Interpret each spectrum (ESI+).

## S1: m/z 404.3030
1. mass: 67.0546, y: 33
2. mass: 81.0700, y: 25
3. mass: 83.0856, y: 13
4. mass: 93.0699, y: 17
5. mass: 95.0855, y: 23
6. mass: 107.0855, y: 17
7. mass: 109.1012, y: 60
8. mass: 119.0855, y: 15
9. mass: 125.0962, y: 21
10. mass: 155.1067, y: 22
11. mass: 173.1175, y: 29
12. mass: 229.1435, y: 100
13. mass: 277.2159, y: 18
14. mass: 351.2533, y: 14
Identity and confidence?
C21H42NO6+; most likely C21H38O6 as [M+NH4]+. No structure assigned. Estimated probability 0.97. RT 215 s.
Peak assignments: 351.2533 C21H35O4+; 277.2159 C18H29O2+; 229.1435 C12H21O4+; 173.1175 C9H17O3+; 155.1067 C9H15O2+; 119.0855 C9H11+; 109.1012 C8H13+; 107.0855 C8H11+; 95.0855 C7H11+; 93.0699 C7H9+; 83.0856 C6H11+; 81.0700 C6H9+; 67.0546 C5H7+

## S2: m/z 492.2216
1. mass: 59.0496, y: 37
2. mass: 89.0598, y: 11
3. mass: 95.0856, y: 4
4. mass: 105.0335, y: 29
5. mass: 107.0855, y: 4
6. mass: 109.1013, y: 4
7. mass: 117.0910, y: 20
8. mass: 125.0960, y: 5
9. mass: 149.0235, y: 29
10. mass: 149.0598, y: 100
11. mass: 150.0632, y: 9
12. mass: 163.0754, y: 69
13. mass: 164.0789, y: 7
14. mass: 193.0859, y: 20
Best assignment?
C25H34NO9+; most likely C25H30O9 as [M+NH4]+. No structure assigned. Likely class: Benzene and substituted derivatives. Estimated probability 0.97. RT 218 s.
Peak assignments: 193.0859 C11H13O3+; 163.0754 C10H11O2+; 149.0598 C9H9O2+; 149.0235 C8H5O3+; 117.0910 C6H13O2+; 105.0335 C7H5O+; 89.0598 C4H9O2+; 59.0496 C3H7O+

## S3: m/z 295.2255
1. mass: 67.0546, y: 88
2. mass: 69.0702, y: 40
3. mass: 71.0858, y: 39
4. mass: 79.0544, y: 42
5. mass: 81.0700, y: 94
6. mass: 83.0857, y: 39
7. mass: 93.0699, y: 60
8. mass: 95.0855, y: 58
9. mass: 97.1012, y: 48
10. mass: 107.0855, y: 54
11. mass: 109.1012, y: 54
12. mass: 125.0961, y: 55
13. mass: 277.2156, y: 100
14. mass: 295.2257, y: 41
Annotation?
The ion is C18H31O3+. Estimated probability 1.00. RT 218 s.
Peak assignments: 295.2257 C18H31O3+ (precursor); 277.2156 C18H29O2+; 109.1012 C8H13+; 107.0855 C8H11+; 97.1012 C7H13+; 95.0855 C7H11+; 93.0699 C7H9+; 83.0857 C6H11+; 81.0700 C6H9+; 79.0544 C6H7+; 71.0858 C5H11+; 69.0702 C5H9+; 67.0546 C5H7+

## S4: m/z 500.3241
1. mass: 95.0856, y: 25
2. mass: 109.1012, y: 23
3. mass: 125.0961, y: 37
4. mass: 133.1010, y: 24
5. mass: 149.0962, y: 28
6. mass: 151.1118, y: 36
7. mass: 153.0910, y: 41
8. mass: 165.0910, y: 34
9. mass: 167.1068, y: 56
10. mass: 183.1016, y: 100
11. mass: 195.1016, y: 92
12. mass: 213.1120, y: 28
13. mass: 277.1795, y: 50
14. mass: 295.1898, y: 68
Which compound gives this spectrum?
C26H46NO8+; most likely C26H42O8 as [M+NH4]+. No structure assigned. Estimated probability 0.95. RT 217 s.
Peak assignments: 295.1898 C17H27O4+; 277.1795 C17H25O3+; 213.1120 C11H17O4+; 195.1016 C11H15O3+; 183.1016 C10H15O3+; 167.1068 C10H15O2+; 165.0910 C10H13O2+; 153.0910 C9H13O2+; 151.1118 C10H15O+; 149.0962 C10H13O+; 133.1010 C10H13+; 109.1012 C8H13+; 95.0856 C7H11+

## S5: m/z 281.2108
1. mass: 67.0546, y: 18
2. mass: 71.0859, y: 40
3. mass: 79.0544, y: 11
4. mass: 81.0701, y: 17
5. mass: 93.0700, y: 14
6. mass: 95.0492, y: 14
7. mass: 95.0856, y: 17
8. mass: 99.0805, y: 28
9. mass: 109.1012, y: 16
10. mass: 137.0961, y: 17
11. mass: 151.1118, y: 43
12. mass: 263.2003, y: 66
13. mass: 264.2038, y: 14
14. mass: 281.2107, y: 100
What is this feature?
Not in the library, but it fragments like FA 18:2;O offset by -16.0313 = -CH4. (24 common, 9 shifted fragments) Likely C17H28O3, observed as [M+H]+. The formula is firmer than the structure. RT 224 s.
Peak assignments: 281.2107 C17H29O3+ (precursor); 263.2003 C17H27O2+; 151.1118 C10H15O+; 137.0961 C9H13O+; 109.1012 C8H13+; 99.0805 C6H11O+; 95.0856 C7H11+; 95.0492 C6H7O+; 93.0700 C7H9+; 81.0701 C6H9+; 79.0544 C6H7+; 71.0859 C5H11+; 67.0546 C5H7+

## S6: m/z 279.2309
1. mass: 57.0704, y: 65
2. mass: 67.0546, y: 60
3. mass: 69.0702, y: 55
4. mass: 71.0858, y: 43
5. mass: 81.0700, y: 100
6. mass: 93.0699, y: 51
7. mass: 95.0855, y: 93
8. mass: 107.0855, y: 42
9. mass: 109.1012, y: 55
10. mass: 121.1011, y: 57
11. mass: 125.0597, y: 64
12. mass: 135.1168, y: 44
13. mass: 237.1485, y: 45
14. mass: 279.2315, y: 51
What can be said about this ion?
The ion is C18H31O2+. Estimated probability 1.00. RT 212 s.
Peak assignments: 279.2315 C18H31O2+ (precursor); 135.1168 C10H15+; 125.0597 C7H9O2+; 109.1012 C8H13+; 107.0855 C8H11+; 95.0855 C7H11+; 93.0699 C7H9+; 81.0700 C6H9+; 71.0858 C5H11+; 69.0702 C5H9+; 67.0546 C5H7+; 57.0704 C4H9+

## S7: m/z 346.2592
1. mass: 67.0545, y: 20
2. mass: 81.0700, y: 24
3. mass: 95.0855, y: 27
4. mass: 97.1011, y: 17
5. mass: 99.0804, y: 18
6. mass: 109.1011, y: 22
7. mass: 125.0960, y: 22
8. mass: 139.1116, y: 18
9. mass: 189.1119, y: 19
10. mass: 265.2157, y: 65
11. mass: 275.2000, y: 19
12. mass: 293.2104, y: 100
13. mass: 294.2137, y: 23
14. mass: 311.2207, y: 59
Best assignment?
C18H36NO5+; most likely C18H32O5 as [M+NH4]+. No structure assigned. Estimated probability 0.99. RT 209 s.
Peak assignments: 311.2207 C18H31O4+; 293.2104 C18H29O3+; 275.2000 C18H27O2+; 265.2157 C17H29O2+; 189.1119 C9H17O4+; 139.1116 C9H15O+; 109.1011 C8H13+; 99.0804 C6H11O+; 97.1011 C7H13+; 95.0855 C7H11+; 81.0700 C6H9+; 67.0545 C5H7+

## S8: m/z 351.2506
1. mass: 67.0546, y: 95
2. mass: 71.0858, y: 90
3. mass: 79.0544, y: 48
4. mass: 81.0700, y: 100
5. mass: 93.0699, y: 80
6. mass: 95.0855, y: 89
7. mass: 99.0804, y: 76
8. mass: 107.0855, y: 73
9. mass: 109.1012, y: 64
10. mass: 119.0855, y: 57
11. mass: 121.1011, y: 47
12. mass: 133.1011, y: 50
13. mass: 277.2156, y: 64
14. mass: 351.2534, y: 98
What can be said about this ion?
Ion formula probably C21H35O4+. Estimated probability 0.80. RT 207 s.
Peak assignments: 351.2534 C21H35O4+ (precursor); 277.2156 C18H29O2+; 133.1011 C10H13+; 119.0855 C9H11+; 109.1012 C8H13+; 107.0855 C8H11+; 99.0804 C6H11O+; 95.0855 C7H11+; 93.0699 C7H9+; 81.0700 C6H9+; 79.0544 C6H7+; 71.0858 C5H11+; 67.0546 C5H7+

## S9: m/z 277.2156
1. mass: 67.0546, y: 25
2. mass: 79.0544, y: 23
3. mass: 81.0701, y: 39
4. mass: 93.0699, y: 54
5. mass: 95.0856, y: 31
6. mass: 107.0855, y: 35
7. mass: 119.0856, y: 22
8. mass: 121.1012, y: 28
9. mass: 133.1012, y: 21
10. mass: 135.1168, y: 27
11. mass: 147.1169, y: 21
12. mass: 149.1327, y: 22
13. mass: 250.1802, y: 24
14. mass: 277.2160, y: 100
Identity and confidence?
The ion is C18H29O2+. Estimated probability 1.00. RT 229 s.
Peak assignments: 277.2160 C18H29O2+ (precursor); 149.1327 C11H17+; 147.1169 C11H15+; 135.1168 C10H15+; 133.1012 C10H13+; 119.0856 C9H11+; 107.0855 C8H11+; 95.0856 C7H11+; 93.0699 C7H9+; 81.0701 C6H9+; 79.0544 C6H7+; 67.0546 C5H7+

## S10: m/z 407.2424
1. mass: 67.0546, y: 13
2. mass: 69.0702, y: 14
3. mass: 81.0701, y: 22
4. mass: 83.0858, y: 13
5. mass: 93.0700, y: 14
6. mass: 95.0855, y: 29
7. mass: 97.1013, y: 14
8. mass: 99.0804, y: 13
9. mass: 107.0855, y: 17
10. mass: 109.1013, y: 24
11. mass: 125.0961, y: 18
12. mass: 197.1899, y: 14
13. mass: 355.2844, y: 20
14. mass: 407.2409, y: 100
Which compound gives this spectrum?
Level 4: C21H36O6 | [M+Na]+. RT 220 s.
Peak assignments: 407.2409 C21H36NaO6+ (precursor); 197.1899 C13H25O+; 109.1013 C8H13+; 107.0855 C8H11+; 99.0804 C6H11O+; 97.1013 C7H13+; 95.0855 C7H11+; 93.0700 C7H9+; 83.0858 C6H11+; 81.0701 C6H9+; 69.0702 C5H9+; 67.0546 C5H7+

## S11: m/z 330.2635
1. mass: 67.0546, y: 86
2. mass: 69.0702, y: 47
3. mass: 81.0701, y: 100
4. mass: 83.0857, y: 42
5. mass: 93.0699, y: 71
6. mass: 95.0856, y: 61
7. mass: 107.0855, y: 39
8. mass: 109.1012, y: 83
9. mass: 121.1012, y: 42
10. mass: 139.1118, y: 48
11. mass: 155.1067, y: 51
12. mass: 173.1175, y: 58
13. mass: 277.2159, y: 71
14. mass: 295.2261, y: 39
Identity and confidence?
C18H36NO4+; most likely C18H32O4 as [M+NH4]+. No structure assigned. Estimated probability 0.99. RT 224 s.
Peak assignments: 295.2261 C18H31O3+; 277.2159 C18H29O2+; 173.1175 C9H17O3+; 155.1067 C9H15O2+; 139.1118 C9H15O+; 109.1012 C8H13+; 107.0855 C8H11+; 95.0856 C7H11+; 93.0699 C7H9+; 83.0857 C6H11+; 81.0701 C6H9+; 69.0702 C5H9+; 67.0546 C5H7+

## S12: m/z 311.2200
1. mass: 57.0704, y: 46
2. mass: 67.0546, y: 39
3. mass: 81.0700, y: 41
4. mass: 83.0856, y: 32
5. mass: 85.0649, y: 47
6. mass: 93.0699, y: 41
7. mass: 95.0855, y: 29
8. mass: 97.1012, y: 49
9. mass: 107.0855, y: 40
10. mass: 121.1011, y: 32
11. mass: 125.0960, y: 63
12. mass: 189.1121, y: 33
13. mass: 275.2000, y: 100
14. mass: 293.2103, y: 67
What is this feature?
The ion is C18H31O4+. Likely class: Fatty Acyls. Estimated probability 1.00. RT 208 s.
Peak assignments: 293.2103 C18H29O3+; 275.2000 C18H27O2+; 189.1121 C9H17O4+; 107.0855 C8H11+; 97.1012 C7H13+; 95.0855 C7H11+; 93.0699 C7H9+; 85.0649 C5H9O+; 83.0856 C6H11+; 81.0700 C6H9+; 67.0546 C5H7+; 57.0704 C4H9+

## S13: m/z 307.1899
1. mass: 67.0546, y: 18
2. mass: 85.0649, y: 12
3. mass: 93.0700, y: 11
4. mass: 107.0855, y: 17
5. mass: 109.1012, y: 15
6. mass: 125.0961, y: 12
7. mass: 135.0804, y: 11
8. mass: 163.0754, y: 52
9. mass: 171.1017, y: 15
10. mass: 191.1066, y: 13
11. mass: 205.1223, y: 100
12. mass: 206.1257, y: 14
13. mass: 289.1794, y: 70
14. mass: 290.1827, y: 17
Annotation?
The ion is C18H27O4+. Estimated probability 1.00. RT 202 s.
Peak assignments: 289.1794 C18H25O3+; 205.1223 C13H17O2+; 191.1066 C12H15O2+; 171.1017 C9H15O3+; 163.0754 C10H11O2+; 135.0804 C9H11O+; 109.1012 C8H13+; 107.0855 C8H11+; 93.0700 C7H9+; 85.0649 C5H9O+; 67.0546 C5H7+

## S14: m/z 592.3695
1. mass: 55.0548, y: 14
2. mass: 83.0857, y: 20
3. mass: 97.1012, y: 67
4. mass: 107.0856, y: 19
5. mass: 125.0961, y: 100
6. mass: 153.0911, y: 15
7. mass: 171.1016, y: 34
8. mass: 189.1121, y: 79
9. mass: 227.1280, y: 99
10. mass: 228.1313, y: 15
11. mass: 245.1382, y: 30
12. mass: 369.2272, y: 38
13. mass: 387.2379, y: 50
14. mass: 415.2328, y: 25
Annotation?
C29H54NO11+; most likely C29H50O11 as [M+NH4]+. No structure assigned. Estimated probability 1.00. RT 216 s.
Peak assignments: 415.2328 C21H35O8+; 387.2379 C20H35O7+; 369.2272 C20H33O6+; 245.1382 C12H21O5+; 227.1280 C12H19O4+; 189.1121 C9H17O4+; 171.1016 C9H15O3+; 153.0911 C9H13O2+; 107.0856 C8H11+; 97.1012 C7H13+; 83.0857 C6H11+; 55.0548 C4H7+

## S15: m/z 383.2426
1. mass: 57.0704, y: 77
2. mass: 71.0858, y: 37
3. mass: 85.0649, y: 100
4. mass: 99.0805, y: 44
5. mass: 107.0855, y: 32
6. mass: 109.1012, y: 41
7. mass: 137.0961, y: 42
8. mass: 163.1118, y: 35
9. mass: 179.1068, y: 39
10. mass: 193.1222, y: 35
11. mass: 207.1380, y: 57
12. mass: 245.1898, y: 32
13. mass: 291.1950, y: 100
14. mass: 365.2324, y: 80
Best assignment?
The ion is C21H35O6+. Estimated probability 0.93. RT 211 s.
Peak assignments: 365.2324 C21H33O5+; 291.1950 C18H27O3+; 245.1898 C17H25O+; 207.1380 C13H19O2+; 193.1222 C12H17O2+; 179.1068 C11H15O2+; 163.1118 C11H15O+; 137.0961 C9H13O+; 109.1012 C8H13+; 107.0855 C8H11+; 99.0805 C6H11O+; 85.0649 C5H9O+; 71.0858 C5H11+; 57.0704 C4H9+

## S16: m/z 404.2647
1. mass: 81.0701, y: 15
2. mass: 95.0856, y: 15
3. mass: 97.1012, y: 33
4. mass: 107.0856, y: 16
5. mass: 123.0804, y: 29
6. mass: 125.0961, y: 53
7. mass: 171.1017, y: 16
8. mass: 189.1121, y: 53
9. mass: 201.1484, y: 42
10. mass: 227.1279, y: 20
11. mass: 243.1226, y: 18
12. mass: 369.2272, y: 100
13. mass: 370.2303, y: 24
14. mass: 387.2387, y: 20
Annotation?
C20H38NO7+; most likely C20H34O7 as [M+NH4]+. No structure assigned. Estimated probability 0.95. RT 226 s.
Peak assignments: 387.2387 C20H35O7+; 369.2272 C20H33O6+; 243.1226 C12H19O5+; 227.1279 C12H19O4+; 201.1484 C11H21O3+; 189.1121 C9H17O4+; 171.1017 C9H15O3+; 107.0856 C8H11+; 97.1012 C7H13+; 95.0856 C7H11+; 81.0701 C6H9+

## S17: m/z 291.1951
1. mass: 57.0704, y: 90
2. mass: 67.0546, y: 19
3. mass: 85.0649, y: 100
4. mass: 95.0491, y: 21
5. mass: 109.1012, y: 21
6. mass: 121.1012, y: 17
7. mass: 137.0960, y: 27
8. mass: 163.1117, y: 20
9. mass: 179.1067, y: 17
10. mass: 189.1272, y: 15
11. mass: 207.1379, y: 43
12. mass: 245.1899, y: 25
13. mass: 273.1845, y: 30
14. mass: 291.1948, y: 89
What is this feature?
The ion is C18H27O3+. Estimated probability 0.99. RT 222 s.
Peak assignments: 291.1948 C18H27O3+ (precursor); 273.1845 C18H25O2+; 245.1899 C17H25O+; 207.1379 C13H19O2+; 189.1272 C13H17O+; 179.1067 C11H15O2+; 163.1117 C11H15O+; 137.0960 C9H13O+; 109.1012 C8H13+; 95.0491 C6H7O+; 85.0649 C5H9O+; 67.0546 C5H7+; 57.0704 C4H9+

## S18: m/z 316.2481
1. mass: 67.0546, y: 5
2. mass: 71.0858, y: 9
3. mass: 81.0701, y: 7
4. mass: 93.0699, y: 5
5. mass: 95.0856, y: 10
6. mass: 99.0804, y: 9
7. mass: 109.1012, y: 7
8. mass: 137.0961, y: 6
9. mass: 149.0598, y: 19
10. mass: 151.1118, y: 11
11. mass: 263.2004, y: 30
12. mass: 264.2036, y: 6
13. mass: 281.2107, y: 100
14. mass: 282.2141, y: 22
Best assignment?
C17H34NO4+; most likely C17H30O4 as [M+NH4]+. No structure assigned. Estimated probability 0.99. RT 225 s.
Peak assignments: 281.2107 C17H29O3+; 263.2004 C17H27O2+; 151.1118 C10H15O+; 149.0598 C9H9O2+; 137.0961 C9H13O+; 109.1012 C8H13+; 99.0804 C6H11O+; 95.0856 C7H11+; 93.0699 C7H9+; 81.0701 C6H9+; 71.0858 C5H11+; 67.0546 C5H7+

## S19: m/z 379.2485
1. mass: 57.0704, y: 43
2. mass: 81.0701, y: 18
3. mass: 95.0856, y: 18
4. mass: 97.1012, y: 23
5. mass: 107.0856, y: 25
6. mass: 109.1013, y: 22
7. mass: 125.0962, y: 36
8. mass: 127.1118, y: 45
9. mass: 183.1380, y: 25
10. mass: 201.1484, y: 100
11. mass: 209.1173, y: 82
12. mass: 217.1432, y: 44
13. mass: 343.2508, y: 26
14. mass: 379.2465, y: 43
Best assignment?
The ion is C22H35O5+. Estimated probability 1.00. RT 226 s.
Peak assignments: 379.2465 C22H35O5+ (precursor); 217.1432 C11H21O4+; 209.1173 C12H17O3+; 201.1484 C11H21O3+; 183.1380 C11H19O2+; 127.1118 C8H15O+; 109.1013 C8H13+; 107.0856 C8H11+; 97.1012 C7H13+; 95.0856 C7H11+; 81.0701 C6H9+; 57.0704 C4H9+

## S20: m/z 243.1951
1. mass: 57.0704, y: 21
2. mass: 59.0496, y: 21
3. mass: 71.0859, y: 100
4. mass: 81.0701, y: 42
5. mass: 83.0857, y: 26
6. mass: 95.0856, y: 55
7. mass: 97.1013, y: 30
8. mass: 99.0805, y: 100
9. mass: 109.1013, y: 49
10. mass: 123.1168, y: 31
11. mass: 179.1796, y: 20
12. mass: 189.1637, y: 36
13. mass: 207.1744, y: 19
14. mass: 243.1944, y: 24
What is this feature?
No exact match. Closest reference: FA 18:1;O2 ([M+H-H2O]+ 297.2424), shifted by -54.0470 (-C4H6). 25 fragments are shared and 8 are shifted. That gives C14H27O3+. The scaffold is a hypothesis. RT 228 s.
Peak assignments: 243.1944 C14H27O3+ (precursor); 207.1744 C14H23O+; 189.1637 C14H21+; 123.1168 C9H15+; 109.1013 C8H13+; 99.0805 C6H11O+; 97.1013 C7H13+; 95.0856 C7H11+; 83.0857 C6H11+; 81.0701 C6H9+; 71.0859 C5H11+; 59.0496 C3H7O+; 57.0704 C4H9+

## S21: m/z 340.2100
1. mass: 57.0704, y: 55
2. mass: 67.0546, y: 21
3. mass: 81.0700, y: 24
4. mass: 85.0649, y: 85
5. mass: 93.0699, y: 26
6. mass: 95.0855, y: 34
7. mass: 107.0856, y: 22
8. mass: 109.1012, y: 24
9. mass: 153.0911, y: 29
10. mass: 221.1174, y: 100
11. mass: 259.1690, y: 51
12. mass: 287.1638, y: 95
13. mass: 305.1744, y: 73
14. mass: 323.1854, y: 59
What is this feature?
C18H30NO5+; most likely C18H26O5 as [M+NH4]+. No structure assigned. Estimated probability 0.98. RT 222 s.
Peak assignments: 323.1854 C18H27O5+; 305.1744 C18H25O4+; 287.1638 C18H23O3+; 259.1690 C17H23O2+; 221.1174 C13H17O3+; 153.0911 C9H13O2+; 109.1012 C8H13+; 107.0856 C8H11+; 95.0855 C7H11+; 93.0699 C7H9+; 85.0649 C5H9O+; 81.0700 C6H9+; 67.0546 C5H7+; 57.0704 C4H9+

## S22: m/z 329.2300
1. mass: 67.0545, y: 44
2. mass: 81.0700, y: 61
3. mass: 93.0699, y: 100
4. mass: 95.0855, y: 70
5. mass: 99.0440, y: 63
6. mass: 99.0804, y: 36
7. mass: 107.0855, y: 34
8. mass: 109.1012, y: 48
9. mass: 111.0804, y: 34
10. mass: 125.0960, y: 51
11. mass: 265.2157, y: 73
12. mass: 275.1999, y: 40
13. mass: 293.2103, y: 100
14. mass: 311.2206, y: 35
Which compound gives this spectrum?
C18H33O5+; most likely C18H32O5 as [M+H]+. No structure assigned. Estimated probability 0.91. RT 209 s.
Peak assignments: 311.2206 C18H31O4+; 293.2103 C18H29O3+; 275.1999 C18H27O2+; 265.2157 C17H29O2+; 111.0804 C7H11O+; 109.1012 C8H13+; 107.0855 C8H11+; 99.0804 C6H11O+; 99.0440 C5H7O2+; 95.0855 C7H11+; 93.0699 C7H9+; 81.0700 C6H9+; 67.0545 C5H7+

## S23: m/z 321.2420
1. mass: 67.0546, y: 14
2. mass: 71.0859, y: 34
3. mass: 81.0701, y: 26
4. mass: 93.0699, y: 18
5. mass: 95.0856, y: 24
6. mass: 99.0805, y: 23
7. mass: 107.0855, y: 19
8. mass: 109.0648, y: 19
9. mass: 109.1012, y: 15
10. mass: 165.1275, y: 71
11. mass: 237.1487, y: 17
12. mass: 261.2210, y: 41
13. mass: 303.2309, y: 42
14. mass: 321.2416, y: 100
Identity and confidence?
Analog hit: 8-hydroxy-8-(3-octyloxiran-2-yl)octanoic acid | CCCCCCCCC1OC1C(O)CCCCCCC(=O)O | [M+H-2H2O]+ | delta +42.0106 | +C2H2O. 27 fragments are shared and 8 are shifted. That gives C20H33O3+. The scaffold is a hypothesis. RT 223 s.
Peak assignments: 321.2416 C20H33O3+ (precursor); 303.2309 C20H31O2+; 261.2210 C18H29O+; 237.1487 C14H21O3+; 165.1275 C11H17O+; 109.1012 C8H13+; 109.0648 C7H9O+; 107.0855 C8H11+; 99.0805 C6H11O+; 95.0856 C7H11+; 93.0699 C7H9+; 81.0701 C6H9+; 71.0859 C5H11+; 67.0546 C5H7+

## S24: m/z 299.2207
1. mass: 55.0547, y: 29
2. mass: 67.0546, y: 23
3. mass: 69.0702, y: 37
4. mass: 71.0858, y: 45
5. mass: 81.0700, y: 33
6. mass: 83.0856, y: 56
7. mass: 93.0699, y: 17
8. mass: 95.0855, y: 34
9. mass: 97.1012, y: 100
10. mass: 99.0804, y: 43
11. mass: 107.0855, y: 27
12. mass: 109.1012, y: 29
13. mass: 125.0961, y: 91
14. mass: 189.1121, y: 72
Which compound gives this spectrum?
Level 3: related to FA 18:2;O, with +O -CH2 (+1.9793 Da). (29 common, 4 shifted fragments) So [M+H]+ of C17H30O4. The scaffold is a hypothesis. RT 211 s.
Peak assignments: 189.1121 C9H17O4+; 109.1012 C8H13+; 107.0855 C8H11+; 99.0804 C6H11O+; 97.1012 C7H13+; 95.0855 C7H11+; 93.0699 C7H9+; 83.0856 C6H11+; 81.0700 C6H9+; 71.0858 C5H11+; 69.0702 C5H9+; 67.0546 C5H7+; 55.0547 C4H7+

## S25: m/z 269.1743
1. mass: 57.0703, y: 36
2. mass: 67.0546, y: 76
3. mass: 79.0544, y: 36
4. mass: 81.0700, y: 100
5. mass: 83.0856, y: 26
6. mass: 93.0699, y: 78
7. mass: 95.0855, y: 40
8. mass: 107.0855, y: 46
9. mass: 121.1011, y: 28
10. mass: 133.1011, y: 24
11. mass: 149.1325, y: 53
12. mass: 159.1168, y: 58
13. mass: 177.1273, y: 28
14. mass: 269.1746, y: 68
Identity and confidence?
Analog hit: Dodecanedioic acid | O=C(O)CCCCCCCCCCC(=O)O | [M+H-H2O]+ | delta +56.0262 | +C3H4O. (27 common, 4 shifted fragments) Ion formula C15H25O4+. Treat the relationship as a lead only. RT 209 s.
Peak assignments: 269.1746 C15H25O4+ (precursor); 177.1273 C12H17O+; 159.1168 C12H15+; 149.1325 C11H17+; 133.1011 C10H13+; 107.0855 C8H11+; 95.0855 C7H11+; 93.0699 C7H9+; 83.0856 C6H11+; 81.0700 C6H9+; 79.0544 C6H7+; 67.0546 C5H7+; 57.0703 C4H9+

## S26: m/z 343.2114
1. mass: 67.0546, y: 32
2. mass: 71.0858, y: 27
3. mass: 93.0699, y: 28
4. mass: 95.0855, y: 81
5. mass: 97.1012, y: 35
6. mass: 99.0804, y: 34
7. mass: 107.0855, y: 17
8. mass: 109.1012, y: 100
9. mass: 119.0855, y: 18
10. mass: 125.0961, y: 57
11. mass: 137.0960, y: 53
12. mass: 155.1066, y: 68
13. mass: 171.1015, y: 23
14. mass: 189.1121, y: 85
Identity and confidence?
The ion is C18H31O6+. Estimated probability 0.96. RT 222 s.
Peak assignments: 189.1121 C9H17O4+; 171.1015 C9H15O3+; 155.1066 C9H15O2+; 137.0960 C9H13O+; 119.0855 C9H11+; 109.1012 C8H13+; 107.0855 C8H11+; 99.0804 C6H11O+; 97.1012 C7H13+; 95.0855 C7H11+; 93.0699 C7H9+; 71.0858 C5H11+; 67.0546 C5H7+

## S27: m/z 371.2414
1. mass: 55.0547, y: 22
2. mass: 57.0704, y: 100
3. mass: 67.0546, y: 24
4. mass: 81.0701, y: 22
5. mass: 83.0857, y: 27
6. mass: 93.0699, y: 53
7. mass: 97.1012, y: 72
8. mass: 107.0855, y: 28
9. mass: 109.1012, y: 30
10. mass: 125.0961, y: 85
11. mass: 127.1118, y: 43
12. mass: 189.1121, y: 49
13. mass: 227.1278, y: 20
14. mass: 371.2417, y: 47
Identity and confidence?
Ion formula probably C20H35O6+. Estimated probability 0.88. RT 229 s.
Peak assignments: 371.2417 C20H35O6+ (precursor); 227.1278 C12H19O4+; 189.1121 C9H17O4+; 127.1118 C8H15O+; 109.1012 C8H13+; 107.0855 C8H11+; 97.1012 C7H13+; 93.0699 C7H9+; 83.0857 C6H11+; 81.0701 C6H9+; 67.0546 C5H7+; 57.0704 C4H9+; 55.0547 C4H7+

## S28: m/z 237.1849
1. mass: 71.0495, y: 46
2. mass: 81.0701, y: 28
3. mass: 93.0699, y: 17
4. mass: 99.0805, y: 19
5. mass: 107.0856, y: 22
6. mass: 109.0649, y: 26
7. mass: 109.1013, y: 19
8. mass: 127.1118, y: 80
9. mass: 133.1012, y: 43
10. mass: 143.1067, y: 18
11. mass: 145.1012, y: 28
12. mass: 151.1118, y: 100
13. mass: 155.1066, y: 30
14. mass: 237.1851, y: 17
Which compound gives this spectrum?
The ion is C15H25O2+. Estimated probability 1.00. RT 204 s.
Peak assignments: 237.1851 C15H25O2+ (precursor); 155.1066 C9H15O2+; 151.1118 C10H15O+; 143.1067 C8H15O2+; 133.1012 C10H13+; 127.1118 C8H15O+; 109.1013 C8H13+; 109.0649 C7H9O+; 107.0856 C8H11+; 99.0805 C6H11O+; 93.0699 C7H9+; 81.0701 C6H9+; 71.0495 C4H7O+

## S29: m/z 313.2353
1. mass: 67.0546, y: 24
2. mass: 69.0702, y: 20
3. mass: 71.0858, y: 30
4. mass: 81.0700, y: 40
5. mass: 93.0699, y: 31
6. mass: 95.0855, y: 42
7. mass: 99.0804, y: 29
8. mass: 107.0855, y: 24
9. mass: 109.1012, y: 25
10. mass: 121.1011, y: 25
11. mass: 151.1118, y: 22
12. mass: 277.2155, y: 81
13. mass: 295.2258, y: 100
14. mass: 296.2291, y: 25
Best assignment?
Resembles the [M+H-H2O]+ spectrum of FA 18:2;O3 (m/z 311.2217); the precursor differs by +H2. 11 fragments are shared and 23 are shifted. That gives C18H33O4+. The scaffold is a hypothesis. RT 219 s.
Peak assignments: 295.2258 C18H31O3+; 277.2155 C18H29O2+; 151.1118 C10H15O+; 109.1012 C8H13+; 107.0855 C8H11+; 99.0804 C6H11O+; 95.0855 C7H11+; 93.0699 C7H9+; 81.0700 C6H9+; 71.0858 C5H11+; 69.0702 C5H9+; 67.0546 C5H7+

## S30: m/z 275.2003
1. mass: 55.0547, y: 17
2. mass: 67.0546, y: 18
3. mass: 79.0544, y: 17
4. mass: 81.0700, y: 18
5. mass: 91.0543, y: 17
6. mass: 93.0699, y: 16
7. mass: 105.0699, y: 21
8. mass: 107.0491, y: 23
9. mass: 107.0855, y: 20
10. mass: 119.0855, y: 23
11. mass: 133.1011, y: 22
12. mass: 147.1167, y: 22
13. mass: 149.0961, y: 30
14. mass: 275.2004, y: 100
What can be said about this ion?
The ion is C18H27O2+. May be an in-source fragment. Estimated probability 1.00. RT 207 s.
Peak assignments: 275.2004 C18H27O2+ (precursor); 149.0961 C10H13O+; 147.1167 C11H15+; 133.1011 C10H13+; 119.0855 C9H11+; 107.0855 C8H11+; 107.0491 C7H7O+; 105.0699 C8H9+; 93.0699 C7H9+; 91.0543 C7H7+; 81.0700 C6H9+; 79.0544 C6H7+; 67.0546 C5H7+; 55.0547 C4H7+

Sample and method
Sample origin: Homo sapiens
Acquired on: Q Exactive
Study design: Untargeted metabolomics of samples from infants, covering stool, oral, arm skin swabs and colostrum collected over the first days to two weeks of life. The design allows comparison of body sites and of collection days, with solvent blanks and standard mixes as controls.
Time: day 1
Material: arm skin swab
Method: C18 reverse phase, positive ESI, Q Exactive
Extract: ethanol-water (9:1)
Accession: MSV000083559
